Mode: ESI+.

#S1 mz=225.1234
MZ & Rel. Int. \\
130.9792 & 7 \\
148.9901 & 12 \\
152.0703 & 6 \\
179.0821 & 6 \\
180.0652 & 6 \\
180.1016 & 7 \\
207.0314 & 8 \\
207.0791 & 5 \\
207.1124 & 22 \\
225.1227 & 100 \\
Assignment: Ion formula C11H17N2O3+; adduct and structure open. (p = 0.90). RT = 1.4 min.
Fragment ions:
  152.0703 C8H10NO2+ loss of C3H7NO
  179.0821 C9H11N2O2+ loss of C2H6O
  180.0652 C9H10NO3+ loss of C2H7N
  180.1016 C10H14NO2+ loss of CH3NO
  207.1124 C11H15N2O2+ loss of H2O
  225.1227 precursor

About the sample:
Source given for the study: environmental samples
Instrument: Q Exactive
Method: LC-MS/MS positive mode, Q Exactive
Material: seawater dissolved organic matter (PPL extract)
Setting: shipboard incubation experiment
Title: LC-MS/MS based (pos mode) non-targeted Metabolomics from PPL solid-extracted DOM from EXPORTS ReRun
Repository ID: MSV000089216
